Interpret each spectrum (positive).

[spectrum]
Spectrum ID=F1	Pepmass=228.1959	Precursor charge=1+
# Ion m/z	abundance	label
79.0544	5.8	C6H7+
81.0701	43.2	C6H9+
83.0857	36.4	C6H11+
85.0649	6.6	C5H9O+
91.0542	6.0	C7H7+
93.0700	14.7	C7H9+
95.0856	100.0	C7H11+
97.0648	10.0	C6H9O+
97.1013	27.6	C7H13+
99.0804	4.0	C6H11O+
105.0699	9.9	C8H9+
107.0855	10.0	C8H11+
109.1012	69.8	C8H13+
111.0806	11.2	C7H11O+
111.1168	4.2	C8H15+
119.0856	19.2	C9H11+
121.1012	6.9	C9H13+
123.0803	6.3	C8H11O+
123.1169	7.4	C9H15+
125.0959	3.4
129.0910	4.1	C7H13O2+ loss of C6H13N
133.1012	26.8	C10H13+ loss of C3H13NO2
135.1168	8.1	C10H15+ loss of C3H11NO2
137.0962	8.9
147.1170	14.8	C11H15+ loss of C2H11NO2
149.1326	7.2	C11H17+ loss of C2H9NO2
151.1120	5.0	C10H15O+ loss of C3H11NO
151.1483	12.7	C11H19+ loss of C2H7NO2
155.0072	5.6
175.1482	76.9	C13H19+ loss of 2 H2O + NH3
178.1672	5.7
193.1588	32.1	C13H21O+ loss of H2O + NH3
210.1852	3.7
211.1693	9.7	C13H23O2+ loss of NH3
213.0911	4.1
228.1963	14.9	precursor
The ion is C13H26NO2+. Likely class: Fatty Acyls. Confidence 1.00. RT 8.3 min.

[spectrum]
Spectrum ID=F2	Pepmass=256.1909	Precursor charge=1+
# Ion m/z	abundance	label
164.1070	7.7
206.1540	33.5	C13H20NO+ loss of CH6O2
215.1466	2.3
224.1646	100.0	C13H22NO2+ loss of CH4O
C14H26NO3+; most likely C14H25NO3 as [M+H]+. No structure assigned. Confidence 0.96. RT 8.2 min.

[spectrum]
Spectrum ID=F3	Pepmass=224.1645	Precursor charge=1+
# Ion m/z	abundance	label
136.0756	2.2
150.0913	3.0	C9H12NO+ loss of C4H10O
152.1071	3.8	C9H14NO+ loss of C4H8O
163.0993	3.6
164.1070	21.8	C10H14NO+ loss of C3H8O
178.1225	4.7	C11H16NO+ loss of C2H6O
180.1382	1.4
206.1540	67.3	C13H20NO+ loss of H2O
224.1646	100.0	precursor
The ion is C13H22NO2+. Confidence 1.00. RT 8.1 min.

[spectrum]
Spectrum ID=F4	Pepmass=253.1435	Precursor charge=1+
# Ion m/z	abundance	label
81.0700	9.6	C6H9+
93.0699	6.2	C7H9+
95.0856	8.1	C7H11+
105.0698	7.3	C8H9+
107.0857	10.4	C8H11+
109.0650	15.1	C7H9O+
109.1012	10.7	C8H13+
111.0804	6.6	C7H11O+
119.0857	10.0	C9H11+
121.1011	8.7	C9H13+
123.0805	5.8	C8H11O+
127.0753	11.5	C7H11O2+
133.1013	12.9	C10H13+
135.0806	5.5	C9H11O+
135.1170	5.0	C10H15+
137.0598	6.6	C8H9O2+
147.0805	5.1	C10H11O+
147.1169	10.1	C11H15+
151.0754	12.9	C9H11O2+
159.1168	5.4	C12H15+ loss of C2H6O4
161.0961	7.4	C11H13O+ loss of C3H8O3
161.1323	5.8	C12H17+ loss of C2H4O4
169.0862	10.3	C9H13O3+ loss of C5H8O
175.1119	12.9	C12H15O+ loss of C2H6O3
179.0705	23.5	C10H11O3+ loss of C4H10O
189.1273	5.6	C13H17O+ loss of CH2O2 + H2O
193.1223	15.9	C12H17O2+ loss of C2H4O2
197.0809	54.8	C10H13O4+ loss of C4H8
203.1071	5.5	C13H15O2+ loss of CH6O2
206.1177	50.9
207.1383	82.8	C13H19O2+ loss of CH2O2
217.1228	6.4	C14H17O2+ loss of 2 H2O
221.1173	10.9	C13H17O3+ loss of CH4O
235.1326	21.5	C14H19O3+ loss of H2O
235.1682	8.0
253.1436	100.0	precursor
C14H21O4+; most likely C14H20O4 as [M+H]+. No structure assigned. Confidence 0.90. RT 8.3 min.

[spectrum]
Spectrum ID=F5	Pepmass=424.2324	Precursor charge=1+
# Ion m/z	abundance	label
81.0702	31.3	C6H9+
95.0856	37.3	C7H11+
107.0856	36.0	C8H11+
109.1011	28.9	C8H13+
119.0856	38.1	C9H11+
121.1012	31.1	C9H13+
131.0856	25.9	C10H11+
133.1010	26.5	C10H13+
135.0801	30.2	C9H11O+
145.1011	43.4	C11H13+
157.1012	39.1	C12H13+
159.1166	28.2	C12H15+
171.1172	27.9	C13H15+
183.1169	28.3	C14H15+
187.1120	26.1	C13H15O+
197.1327	25.7	C15H17+
255.1745	35.9	C18H23O+
265.1589	35.5	C19H21O+
283.1693	64.9	C19H23O2+
297.1849	30.6	C20H25O2+
301.1799	28.9	C19H25O3+
311.1646	54.3	C20H23O3+
325.1797	32.0	C21H25O3+ loss of CH9NO4
329.1751	72.2	C20H25O4+ loss of C2H9NO3
343.1910	47.3	C21H27O4+ loss of CH7NO3
347.1858	56.4	C20H27O5+ loss of C2H7NO2
353.2484	31.6
357.1705	30.9	C21H25O5+ loss of CH9NO2
361.1642	35.5	C20H25O6+ loss of C2H9NO
361.2022	42.0	C21H29O5+ loss of CH5NO2
371.1858	73.1	C22H27O5+ loss of 2 H2O + NH3
375.1837	34.0
389.1573	32.1
389.1967	100.0	C22H29O6+ loss of H2O + NH3
407.1677	37.4
407.2121	78.3
C22H34NO7+; most likely C22H30O7 as [M+NH4]+. No structure assigned. Confidence 0.99. RT 8.1 min.

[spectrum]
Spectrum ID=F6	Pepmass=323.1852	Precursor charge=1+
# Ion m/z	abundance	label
81.0701	32.9	C6H9+
93.0699	34.9	C7H9+
95.0855	40.0	C7H11+
105.0699	28.2	C8H9+
107.0856	41.2	C8H11+
109.0649	29.2	C7H9O+
109.1013	32.2	C8H13+
119.0856	43.9	C9H11+
121.1012	43.2	C9H13+
123.0803	32.9	C8H11O+
131.0856	25.9	C10H11+
133.1012	40.7	C10H13+
135.0804	27.9	C9H11O+
145.1012	40.6	C11H13+
147.1169	31.2	C11H15+
157.1015	31.6	C12H13+
159.1170	39.1	C12H15+
161.0961	33.9	C11H13O+
171.1169	31.0	C13H15+
173.1326	26.9	C13H17+
175.1118	29.2	C12H15O+
185.1327	28.2	C14H17+
203.1063	28.8	C13H15O2+
217.1224	29.5	C14H17O2+
227.1432	31.5	C16H19O+ loss of C2H8O4
231.1379	26.5	C15H19O2+ loss of C3H8O3
245.1538	91.5	C16H21O2+ loss of C2H6O3
255.1378	34.7	C17H19O2+ loss of CH8O3
259.1694	44.7	C17H23O2+ loss of CH2O2 + H2O
263.1644	25.7	C16H23O3+ loss of C2H4O2
273.1488	100.0	C17H21O3+ loss of CH6O2
277.1800	32.3	C17H25O3+ loss of CH2O2
287.1646	44.9	C18H23O3+ loss of 2 H2O
305.1750	78.4	C18H25O4+ loss of H2O
306.1770	34.1
323.1859	61.5	precursor
C18H27O5+; most likely C18H26O5 as [M+H]+. No structure assigned. Confidence 0.88. RT 8.3 min.

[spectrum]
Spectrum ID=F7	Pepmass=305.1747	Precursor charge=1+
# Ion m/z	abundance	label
81.0701	20.0	C6H9+
93.0699	19.3	C7H9+
95.0856	21.3	C7H11+
105.0699	20.6	C8H9+
107.0856	24.6	C8H11+
109.0649	22.8	C7H9O+
119.0856	29.0	C9H11+
121.1012	23.9	C9H13+
123.0806	21.4	C8H11O+
131.0855	19.8	C10H11+
133.1013	23.3	C10H13+
135.0807	19.0	C9H11O+
143.0856	20.5	C11H11+
145.1013	27.8	C11H13+
157.1011	32.2	C12H13+
159.1171	34.8	C12H15+
161.0963	21.8	C11H13O+
171.1169	30.7	C13H15+
173.0964	18.6	C12H13O+
173.1326	22.0	C13H17+
185.0963	22.9	C13H13O+
185.1326	24.1	C14H17+
199.1121	20.3	C14H15O+
199.1489	21.3	C15H19+
203.1067	19.9	C13H15O2+
203.1431	18.0	C14H19O+
213.1271	20.9	C15H17O+ loss of C3H8O3
227.1432	24.9	C16H19O+ loss of C2H6O3
241.1589	22.3	C17H21O+ loss of CH2O2 + H2O
245.1539	31.8	C16H21O2+ loss of C2H4O2
259.1698	35.9	C17H23O2+ loss of CH2O2
269.1549	21.6
273.1498	27.3
287.1652	66.6	C18H23O3+ loss of H2O
287.2013	18.8
305.1758	100.0	precursor
The ion is C18H25O4+. Confidence 1.00. RT 8.3 min.

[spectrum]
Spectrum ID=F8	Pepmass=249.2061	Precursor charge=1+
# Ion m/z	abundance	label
81.0700	3.0
95.0856	2.3
97.1012	19.0	C7H13+
99.0805	3.7
101.0961	5.0	C6H13O+
105.0699	3.2
107.0855	3.9
109.1013	2.3
115.1118	100.0	C7H15O+
117.0910	72.9	C6H13O2+
119.0857	4.1	C9H11+
121.1013	2.8
131.0857	2.7
133.1011	4.7	C10H13+
143.0857	2.7
145.1011	4.0
147.0804	2.6
147.1168	2.5
149.0963	2.7
157.1013	2.5
159.1174	2.2
161.0962	3.3
161.1326	2.8
171.1171	2.9
173.1537	81.5	C10H21O2+ loss of C3H8O2
175.1119	3.1
185.1329	3.2
189.0908	4.6
189.1275	5.1
189.1636	2.5
203.1435	5.2
213.1286	2.2
217.0858	3.5
231.1379	8.2
231.1742	4.0
249.2054	7.4	precursor
C13H29O4+; most likely C13H28O4 as [M+H]+. No structure assigned. Likely class: Organooxygen compounds. Confidence 0.99. RT 8.3 min.

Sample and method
Source given for the study: environmental samples
Mass spectrometer: Q Exactive
Study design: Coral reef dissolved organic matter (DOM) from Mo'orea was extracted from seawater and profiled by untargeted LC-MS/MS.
Method: Q Exactive LC-MS/MS, PPL extract
Setting: coral reef, Mo'orea
Material: seawater DOM (PPL extract)
Study: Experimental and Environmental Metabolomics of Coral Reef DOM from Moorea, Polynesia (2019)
